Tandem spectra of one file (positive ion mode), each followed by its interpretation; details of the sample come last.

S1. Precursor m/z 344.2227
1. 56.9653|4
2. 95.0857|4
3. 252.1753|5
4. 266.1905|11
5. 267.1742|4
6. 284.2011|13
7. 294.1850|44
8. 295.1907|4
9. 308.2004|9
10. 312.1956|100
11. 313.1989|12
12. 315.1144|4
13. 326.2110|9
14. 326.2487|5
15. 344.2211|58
Likely formula C21H29NO3 ([M+H]+, ion C21H30NO3+). Elutes at 171 s.
Assigned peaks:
  95.0857 = C7H11+
  252.1753 = C18H22N+
  266.1905 = C19H24N+
  267.1742 = C19H23O+
  284.2011 = C19H26NO+
  294.1850 = C20H24NO+
  308.2004 = C21H26NO+
  312.1956 = C20H26NO2+
  326.2110 = C21H28NO2+
  344.2211 = precursor

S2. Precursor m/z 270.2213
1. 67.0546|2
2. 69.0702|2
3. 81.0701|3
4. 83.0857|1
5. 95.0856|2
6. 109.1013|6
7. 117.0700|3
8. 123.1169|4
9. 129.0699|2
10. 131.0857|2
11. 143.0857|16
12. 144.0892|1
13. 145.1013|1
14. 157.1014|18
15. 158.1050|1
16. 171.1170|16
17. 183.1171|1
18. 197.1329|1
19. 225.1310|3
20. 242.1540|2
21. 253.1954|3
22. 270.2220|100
The ion is C19H28N+. Elutes at 181 s.
Assigned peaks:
  67.0546 = C5H7+
  69.0702 = C5H9+
  81.0701 = C6H9+
  83.0857 = C6H11+
  95.0856 = C7H11+
  109.1013 = C8H13+
  117.0700 = C9H9+
  123.1169 = C9H15+
  129.0699 = C10H9+
  131.0857 = C10H11+
  143.0857 = C11H11+
  145.1013 = C11H13+
  157.1014 = C12H13+
  171.1170 = C13H15+
  183.1171 = C14H15+
  197.1329 = C15H17+
  253.1954 = C19H25+
  270.2220 = precursor

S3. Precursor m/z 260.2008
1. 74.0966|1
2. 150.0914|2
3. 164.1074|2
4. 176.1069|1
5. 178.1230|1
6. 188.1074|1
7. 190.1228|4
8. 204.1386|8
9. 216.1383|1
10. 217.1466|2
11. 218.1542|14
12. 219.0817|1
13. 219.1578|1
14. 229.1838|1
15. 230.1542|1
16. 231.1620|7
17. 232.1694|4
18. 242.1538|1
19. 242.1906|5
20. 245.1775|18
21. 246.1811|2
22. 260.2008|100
The ion is C17H26NO+. Elutes at 150 s.
Assigned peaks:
  74.0966 = C4H12N+
  150.0914 = C9H12NO+
  164.1074 = C10H14NO+
  176.1069 = C11H14NO+
  178.1230 = C11H16NO+
  188.1074 = C12H14NO+
  190.1228 = C12H16NO+
  204.1386 = C13H18NO+
  216.1383 = C14H18NO+
  217.1466 = C14H19NO+•
  218.1542 = C14H20NO+
  230.1542 = C15H20NO+
  231.1620 = C15H21NO+•
  232.1694 = C15H22NO+
  242.1906 = C17H24N+
  245.1775 = C16H23NO+•
  260.2008 = precursor

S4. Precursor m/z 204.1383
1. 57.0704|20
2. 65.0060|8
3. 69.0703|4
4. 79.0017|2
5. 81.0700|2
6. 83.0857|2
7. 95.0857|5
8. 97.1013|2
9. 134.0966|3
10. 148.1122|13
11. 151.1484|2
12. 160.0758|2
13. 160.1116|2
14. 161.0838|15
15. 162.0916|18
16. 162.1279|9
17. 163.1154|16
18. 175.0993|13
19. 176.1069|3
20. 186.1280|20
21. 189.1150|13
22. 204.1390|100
The ion is C13H18NO+. Elutes at 167 s.
Assigned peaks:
  57.0704 = C4H9+
  69.0703 = C5H9+
  81.0700 = C6H9+
  83.0857 = C6H11+
  95.0857 = C7H11+
  97.1013 = C7H13+
  134.0966 = C9H12N+
  148.1122 = C10H14N+
  160.0758 = C10H10NO+
  160.1116 = C11H14N+
  161.0838 = C10H11NO+•
  162.0916 = C10H12NO+
  162.1279 = C11H16N+
  175.0993 = C11H13NO+•
  176.1069 = C11H14NO+
  186.1280 = C13H16N+
  189.1150 = C12H15NO+•
  204.1390 = precursor

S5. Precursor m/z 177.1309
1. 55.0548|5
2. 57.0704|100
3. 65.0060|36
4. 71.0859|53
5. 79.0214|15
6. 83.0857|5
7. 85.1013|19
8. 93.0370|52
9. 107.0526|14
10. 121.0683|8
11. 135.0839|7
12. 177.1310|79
Likely formula C9H20OS ([M+H]+, ion C9H21OS+). Elutes at 183 s.
Structure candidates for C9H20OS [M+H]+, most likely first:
  1-hydroxysulfanylnonane, CCCCCCCCCSO, p=23%
  not listed, p=77%
Assigned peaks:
  55.0548 = C4H7+
  57.0704 = C4H9+
  65.0060 = CH5OS+
  71.0859 = C5H11+
  79.0214 = C2H7OS+
  83.0857 = C6H11+
  85.1013 = C6H13+
  93.0370 = C3H9OS+
  107.0526 = C4H11OS+
  121.0683 = C5H13OS+
  135.0839 = C6H15OS+
  177.1310 = precursor

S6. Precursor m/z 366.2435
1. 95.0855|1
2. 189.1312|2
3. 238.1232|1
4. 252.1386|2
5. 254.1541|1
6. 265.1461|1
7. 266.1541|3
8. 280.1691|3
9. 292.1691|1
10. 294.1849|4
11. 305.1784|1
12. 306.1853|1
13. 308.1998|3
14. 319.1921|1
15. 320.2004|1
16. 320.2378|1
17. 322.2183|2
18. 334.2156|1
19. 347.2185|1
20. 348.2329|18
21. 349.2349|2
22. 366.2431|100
Ion formula probably C24H32NO2+. Elutes at 194 s.
Assigned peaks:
  95.0855 = C7H11+
  238.1232 = C16H16NO+
  252.1386 = C17H18NO+
  254.1541 = C17H20NO+
  266.1541 = C18H20NO+
  280.1691 = C19H22NO+
  292.1691 = C20H22NO+
  294.1849 = C20H24NO+
  306.1853 = C21H24NO+
  308.1998 = C21H26NO+
  320.2004 = C22H26NO+
  320.2378 = C23H30N+
  322.2183 = C22H28NO+
  334.2156 = C23H28NO+
  348.2329 = C24H30NO+
  366.2431 = precursor

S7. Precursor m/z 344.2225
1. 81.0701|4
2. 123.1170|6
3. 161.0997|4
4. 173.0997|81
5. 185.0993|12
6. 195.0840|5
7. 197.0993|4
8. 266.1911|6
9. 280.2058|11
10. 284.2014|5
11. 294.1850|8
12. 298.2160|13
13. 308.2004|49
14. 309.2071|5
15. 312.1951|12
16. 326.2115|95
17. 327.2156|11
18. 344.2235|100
Likely formula C21H29NO3 ([M+H]+, ion C21H30NO3+). Elutes at 149 s.
Assigned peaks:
  81.0701 = C6H9+
  123.1170 = C9H15+
  266.1911 = C19H24N+
  280.2058 = C20H26N+
  284.2014 = C19H26NO+
  294.1850 = C20H24NO+
  298.2160 = C20H28NO+
  308.2004 = C21H26NO+
  312.1951 = C20H26NO2+
  326.2115 = C21H28NO2+
  344.2235 = precursor

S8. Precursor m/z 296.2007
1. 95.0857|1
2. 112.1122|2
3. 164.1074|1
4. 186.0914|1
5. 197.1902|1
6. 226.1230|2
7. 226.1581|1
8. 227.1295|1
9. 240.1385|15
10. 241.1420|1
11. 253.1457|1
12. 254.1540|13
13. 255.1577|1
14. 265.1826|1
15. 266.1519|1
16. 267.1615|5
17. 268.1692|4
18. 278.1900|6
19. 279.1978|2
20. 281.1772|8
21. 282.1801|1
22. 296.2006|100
The ion is C20H26NO+. Elutes at 167 s.
Assigned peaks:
  95.0857 = C7H11+
  112.1122 = C7H14N+
  164.1074 = C10H14NO+
  186.0914 = C12H12NO+
  226.1230 = C15H16NO+
  226.1581 = C16H20N+
  240.1385 = C16H18NO+
  254.1540 = C17H20NO+
  267.1615 = C18H21NO+•
  268.1692 = C18H22NO+
  278.1900 = C20H24N+
  279.1978 = C20H25N+•
  281.1772 = C19H23NO+•
  296.2006 = precursor

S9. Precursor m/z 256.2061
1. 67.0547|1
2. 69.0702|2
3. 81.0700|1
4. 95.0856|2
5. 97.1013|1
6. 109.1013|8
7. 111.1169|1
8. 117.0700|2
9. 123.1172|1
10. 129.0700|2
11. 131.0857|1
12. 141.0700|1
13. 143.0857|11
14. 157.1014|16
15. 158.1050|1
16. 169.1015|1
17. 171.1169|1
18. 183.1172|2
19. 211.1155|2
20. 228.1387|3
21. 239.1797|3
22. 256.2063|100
The ion is C18H26N+. Elutes at 171 s.
Assigned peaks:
  67.0547 = C5H7+
  69.0702 = C5H9+
  81.0700 = C6H9+
  95.0856 = C7H11+
  97.1013 = C7H13+
  109.1013 = C8H13+
  111.1169 = C8H15+
  117.0700 = C9H9+
  123.1172 = C9H15+
  129.0700 = C10H9+
  131.0857 = C10H11+
  141.0700 = C11H9+
  143.0857 = C11H11+
  157.1014 = C12H13+
  169.1015 = C13H13+
  171.1169 = C13H15+
  183.1172 = C14H15+
  239.1797 = C18H23+
  256.2063 = precursor

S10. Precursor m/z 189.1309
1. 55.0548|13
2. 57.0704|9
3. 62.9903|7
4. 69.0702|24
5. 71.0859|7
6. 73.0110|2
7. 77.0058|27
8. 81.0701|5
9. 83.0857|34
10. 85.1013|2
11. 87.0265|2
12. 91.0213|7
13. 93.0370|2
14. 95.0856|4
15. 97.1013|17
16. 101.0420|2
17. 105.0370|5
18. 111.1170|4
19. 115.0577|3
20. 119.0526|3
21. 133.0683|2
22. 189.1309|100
Likely formula C10H20OS ([M+H]+, ion C10H21OS+). Elutes at 179 s.
Assigned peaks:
  55.0548 = C4H7+
  57.0704 = C4H9+
  62.9903 = CH3OS+
  69.0702 = C5H9+
  71.0859 = C5H11+
  73.0110 = C3H5S+
  77.0058 = C2H5OS+
  81.0701 = C6H9+
  83.0857 = C6H11+
  85.1013 = C6H13+
  87.0265 = C4H7S+
  91.0213 = C3H7OS+
  93.0370 = C3H9OS+
  95.0856 = C7H11+
  97.1013 = C7H13+
  101.0420 = C5H9S+
  105.0370 = C4H9OS+
  111.1170 = C8H15+
  115.0577 = C6H11S+
  119.0526 = C5H11OS+
  133.0683 = C6H13OS+
  189.1309 = precursor

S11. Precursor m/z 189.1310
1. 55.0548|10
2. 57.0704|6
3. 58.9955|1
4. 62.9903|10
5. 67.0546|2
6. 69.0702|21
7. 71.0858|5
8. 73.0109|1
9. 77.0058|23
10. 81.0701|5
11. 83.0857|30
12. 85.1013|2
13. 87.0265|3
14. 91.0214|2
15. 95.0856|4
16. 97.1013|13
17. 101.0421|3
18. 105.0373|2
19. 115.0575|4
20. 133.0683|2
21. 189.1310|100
Likely formula C10H20OS ([M+H]+, ion C10H21OS+). Elutes at 190 s.
Assigned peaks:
  55.0548 = C4H7+
  57.0704 = C4H9+
  58.9955 = C2H3S+
  62.9903 = CH3OS+
  67.0546 = C5H7+
  69.0702 = C5H9+
  71.0858 = C5H11+
  73.0109 = C3H5S+
  77.0058 = C2H5OS+
  81.0701 = C6H9+
  83.0857 = C6H11+
  85.1013 = C6H13+
  87.0265 = C4H7S+
  91.0214 = C3H7OS+
  95.0856 = C7H11+
  97.1013 = C7H13+
  101.0421 = C5H9S+
  105.0373 = C4H9OS+
  115.0575 = C6H11S+
  133.0683 = C6H13OS+
  189.1310 = precursor

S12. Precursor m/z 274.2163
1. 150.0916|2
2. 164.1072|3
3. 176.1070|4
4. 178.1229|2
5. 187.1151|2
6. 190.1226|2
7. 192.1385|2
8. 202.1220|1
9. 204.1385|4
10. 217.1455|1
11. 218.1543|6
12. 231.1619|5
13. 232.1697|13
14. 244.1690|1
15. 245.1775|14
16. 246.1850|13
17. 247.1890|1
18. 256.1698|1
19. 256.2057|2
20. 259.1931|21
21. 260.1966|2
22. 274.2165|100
The ion is C18H28NO+. Elutes at 160 s.
Assigned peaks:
  150.0916 = C9H12NO+
  164.1072 = C10H14NO+
  176.1070 = C11H14NO+
  178.1229 = C11H16NO+
  190.1226 = C12H16NO+
  192.1385 = C12H18NO+
  202.1220 = C13H16NO+
  204.1385 = C13H18NO+
  218.1543 = C14H20NO+
  231.1619 = C15H21NO+•
  232.1697 = C15H22NO+
  244.1690 = C16H22NO+
  245.1775 = C16H23NO+•
  246.1850 = C16H24NO+
  256.2057 = C18H26N+
  259.1931 = C17H25NO+•
  274.2165 = precursor

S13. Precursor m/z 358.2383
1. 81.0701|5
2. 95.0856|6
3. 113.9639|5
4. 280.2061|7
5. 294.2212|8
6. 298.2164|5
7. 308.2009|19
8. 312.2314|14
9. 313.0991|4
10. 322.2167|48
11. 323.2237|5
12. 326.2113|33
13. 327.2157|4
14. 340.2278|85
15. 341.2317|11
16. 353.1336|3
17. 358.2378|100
Likely formula C22H31NO3 ([M+H]+, ion C22H32NO3+). Elutes at 173 s.
Structure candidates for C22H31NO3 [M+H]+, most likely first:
  Epostane, CC1(O)CCC2C3CCC45OC4(C)C(O)=C(C#N)CC5(C)C3CCC21C, p=23%
  not listed, p=77%
Assigned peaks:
  81.0701 = C6H9+
  95.0856 = C7H11+
  280.2061 = C20H26N+
  294.2212 = C21H28N+
  298.2164 = C20H28NO+
  308.2009 = C21H26NO+
  312.2314 = C21H30NO+
  322.2167 = C22H28NO+
  326.2113 = C21H28NO2+
  340.2278 = C22H30NO2+
  358.2378 = precursor

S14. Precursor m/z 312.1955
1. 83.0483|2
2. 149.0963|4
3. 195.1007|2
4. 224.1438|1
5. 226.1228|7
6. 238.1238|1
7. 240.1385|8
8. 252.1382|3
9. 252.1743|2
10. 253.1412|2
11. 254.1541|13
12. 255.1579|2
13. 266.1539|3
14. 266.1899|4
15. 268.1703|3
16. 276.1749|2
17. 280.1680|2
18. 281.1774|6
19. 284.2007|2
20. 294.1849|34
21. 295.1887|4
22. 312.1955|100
Ion formula probably C20H26NO2+. Elutes at 145 s.
Assigned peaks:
  83.0483 = C5H7O+
  149.0963 = C10H13O+
  224.1438 = C16H18N+
  226.1228 = C15H16NO+
  238.1238 = C16H16NO+
  240.1385 = C16H18NO+
  252.1382 = C17H18NO+
  252.1743 = C18H22N+
  254.1541 = C17H20NO+
  266.1539 = C18H20NO+
  266.1899 = C19H24N+
  268.1703 = C18H22NO+
  276.1749 = C20H22N+
  281.1774 = C19H23NO+•
  284.2007 = C19H26NO+
  294.1849 = C20H24NO+
  312.1955 = precursor

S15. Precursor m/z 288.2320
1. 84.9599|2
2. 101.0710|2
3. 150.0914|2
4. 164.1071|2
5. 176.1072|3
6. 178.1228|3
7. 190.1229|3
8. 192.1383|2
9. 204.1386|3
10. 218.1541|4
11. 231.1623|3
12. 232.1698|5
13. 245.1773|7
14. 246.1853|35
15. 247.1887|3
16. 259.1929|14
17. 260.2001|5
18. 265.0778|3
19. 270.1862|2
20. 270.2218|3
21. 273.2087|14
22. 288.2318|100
Likely formula C19H29NO ([M+H]+, ion C19H30NO+). Elutes at 173 s.
Assigned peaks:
  150.0914 = C9H12NO+
  164.1071 = C10H14NO+
  176.1072 = C11H14NO+
  178.1228 = C11H16NO+
  190.1229 = C12H16NO+
  192.1383 = C12H18NO+
  204.1386 = C13H18NO+
  218.1541 = C14H20NO+
  232.1698 = C15H22NO+
  245.1773 = C16H23NO+•
  246.1853 = C16H24NO+
  259.1929 = C17H25NO+•
  260.2001 = C17H26NO+
  270.2218 = C19H28N+
  273.2087 = C18H27NO+•
  288.2318 = precursor

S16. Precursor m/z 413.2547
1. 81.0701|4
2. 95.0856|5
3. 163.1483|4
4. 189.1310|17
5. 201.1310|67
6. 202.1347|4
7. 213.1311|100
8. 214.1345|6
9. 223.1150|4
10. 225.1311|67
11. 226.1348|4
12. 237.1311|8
No annotation. Elutes at 188 s.

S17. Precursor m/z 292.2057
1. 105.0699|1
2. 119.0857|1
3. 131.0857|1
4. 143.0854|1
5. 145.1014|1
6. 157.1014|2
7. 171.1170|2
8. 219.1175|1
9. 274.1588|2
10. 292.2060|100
The ion is C21H26N+. Elutes at 194 s.
Assigned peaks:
  105.0699 = C8H9+
  119.0857 = C9H11+
  131.0857 = C10H11+
  143.0854 = C11H11+
  145.1014 = C11H13+
  157.1014 = C12H13+
  171.1170 = C13H15+
  219.1175 = C17H15+
  292.2060 = precursor

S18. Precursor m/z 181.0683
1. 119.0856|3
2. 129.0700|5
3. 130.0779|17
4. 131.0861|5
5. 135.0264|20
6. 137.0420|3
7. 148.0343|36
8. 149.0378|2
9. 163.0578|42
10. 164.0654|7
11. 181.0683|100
The ion is C10H13OS+. Elutes at 143 s.
Assigned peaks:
  119.0856 = C9H11+
  129.0700 = C10H9+
  130.0779 = C10H10+•
  131.0861 = C10H11+
  135.0264 = C8H7S+
  137.0420 = C8H9S+
  148.0343 = C9H8S+•
  163.0578 = C10H11S+
  164.0654 = C10H12S+•
  181.0683 = precursor

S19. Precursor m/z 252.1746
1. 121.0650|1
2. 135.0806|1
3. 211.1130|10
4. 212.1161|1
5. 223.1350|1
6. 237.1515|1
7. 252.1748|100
Not annotated. Elutes at 179 s.

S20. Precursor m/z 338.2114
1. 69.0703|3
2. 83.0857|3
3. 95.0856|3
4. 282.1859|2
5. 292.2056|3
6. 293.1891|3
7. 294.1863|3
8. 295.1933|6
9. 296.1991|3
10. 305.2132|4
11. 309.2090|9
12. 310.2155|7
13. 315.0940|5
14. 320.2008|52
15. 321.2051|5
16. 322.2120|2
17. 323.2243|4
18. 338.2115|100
Likely formula C22H27NO2 ([M+H]+, ion C22H28NO2+). Elutes at 184 s.
Assigned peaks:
  69.0703 = C5H9+
  83.0857 = C6H11+
  95.0856 = C7H11+
  282.1859 = C19H24NO+
  292.2056 = C21H26N+
  293.1891 = C21H25O+
  294.1863 = C20H24NO+
  295.1933 = C20H25NO+•
  309.2090 = C21H27NO+•
  310.2155 = C21H28NO+
  320.2008 = C22H26NO+
  338.2115 = precursor

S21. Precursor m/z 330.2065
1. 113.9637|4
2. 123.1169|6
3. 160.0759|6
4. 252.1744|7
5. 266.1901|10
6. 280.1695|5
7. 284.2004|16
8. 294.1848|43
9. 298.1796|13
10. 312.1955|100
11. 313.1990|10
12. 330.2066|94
Likely formula C20H27NO3 ([M+H]+, ion C20H28NO3+). Elutes at 144 s.
Assigned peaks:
  123.1169 = C9H15+
  160.0759 = C10H10NO+
  252.1744 = C18H22N+
  266.1901 = C19H24N+
  280.1695 = C19H22NO+
  284.2004 = C19H26NO+
  294.1848 = C20H24NO+
  298.1796 = C19H24NO2+
  312.1955 = C20H26NO2+
  330.2066 = precursor

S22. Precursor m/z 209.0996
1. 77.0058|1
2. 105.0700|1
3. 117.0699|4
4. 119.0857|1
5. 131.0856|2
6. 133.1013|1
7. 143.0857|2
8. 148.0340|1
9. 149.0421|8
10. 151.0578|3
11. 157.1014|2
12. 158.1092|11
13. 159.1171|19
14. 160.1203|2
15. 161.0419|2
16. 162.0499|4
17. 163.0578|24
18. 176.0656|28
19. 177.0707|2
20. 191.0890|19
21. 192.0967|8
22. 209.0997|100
The ion is C12H17OS+. Elutes at 173 s.
Assigned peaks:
  77.0058 = C2H5OS+
  105.0700 = C8H9+
  117.0699 = C9H9+
  119.0857 = C9H11+
  131.0856 = C10H11+
  133.1013 = C10H13+
  143.0857 = C11H11+
  149.0421 = C9H9S+
  151.0578 = C9H11S+
  157.1014 = C12H13+
  158.1092 = C12H14+•
  159.1171 = C12H15+
  161.0419 = C10H9S+
  162.0499 = C10H10S+•
  163.0578 = C10H11S+
  176.0656 = C11H12S+•
  191.0890 = C12H15S+
  192.0967 = C12H16S+•
  209.0997 = precursor

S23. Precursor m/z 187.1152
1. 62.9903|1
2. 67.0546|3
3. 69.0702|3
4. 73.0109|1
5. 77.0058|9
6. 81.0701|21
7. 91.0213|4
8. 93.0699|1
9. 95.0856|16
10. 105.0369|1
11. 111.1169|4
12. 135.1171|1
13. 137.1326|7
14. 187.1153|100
The ion is C10H19OS+. Elutes at 160 s.
Assigned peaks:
  62.9903 = CH3OS+
  67.0546 = C5H7+
  69.0702 = C5H9+
  73.0109 = C3H5S+
  77.0058 = C2H5OS+
  81.0701 = C6H9+
  91.0213 = C3H7OS+
  93.0699 = C7H9+
  95.0856 = C7H11+
  105.0369 = C4H9OS+
  111.1169 = C8H15+
  135.1171 = C10H15+
  137.1326 = C10H17+
  187.1153 = precursor

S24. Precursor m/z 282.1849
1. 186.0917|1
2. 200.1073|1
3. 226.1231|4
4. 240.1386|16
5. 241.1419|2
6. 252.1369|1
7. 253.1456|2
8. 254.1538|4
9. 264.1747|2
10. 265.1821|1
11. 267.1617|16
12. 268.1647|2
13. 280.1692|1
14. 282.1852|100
Likely formula C19H23NO ([M+H]+, ion C19H24NO+). Elutes at 150 s.
Assigned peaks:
  186.0917 = C12H12NO+
  200.1073 = C13H14NO+
  226.1231 = C15H16NO+
  240.1386 = C16H18NO+
  252.1369 = C17H18NO+
  253.1456 = C17H19NO+•
  254.1538 = C17H20NO+
  264.1747 = C19H22N+
  267.1617 = C18H21NO+•
  282.1852 = precursor

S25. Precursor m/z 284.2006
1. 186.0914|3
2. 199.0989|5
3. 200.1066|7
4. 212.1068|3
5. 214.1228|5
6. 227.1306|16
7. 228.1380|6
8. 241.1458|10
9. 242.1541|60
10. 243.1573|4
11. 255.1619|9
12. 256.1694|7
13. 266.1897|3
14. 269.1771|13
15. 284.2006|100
The ion is C19H26NO+. Elutes at 160 s.
Assigned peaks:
  186.0914 = C12H12NO+
  200.1066 = C13H14NO+
  212.1068 = C14H14NO+
  214.1228 = C14H16NO+
  227.1306 = C15H17NO+•
  228.1380 = C15H18NO+
  241.1458 = C16H19NO+•
  242.1541 = C16H20NO+
  255.1619 = C17H21NO+•
  256.1694 = C17H22NO+
  266.1897 = C19H24N+
  269.1771 = C18H23NO+•
  284.2006 = precursor

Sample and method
Source given for the study: environmental samples
MS platform: Q Exactive
Study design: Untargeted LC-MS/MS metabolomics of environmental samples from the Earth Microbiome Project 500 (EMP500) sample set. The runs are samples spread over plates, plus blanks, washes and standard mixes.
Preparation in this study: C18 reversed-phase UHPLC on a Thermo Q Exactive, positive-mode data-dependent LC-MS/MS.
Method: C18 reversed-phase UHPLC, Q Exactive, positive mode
Data set: EMP 500 Metabolomics
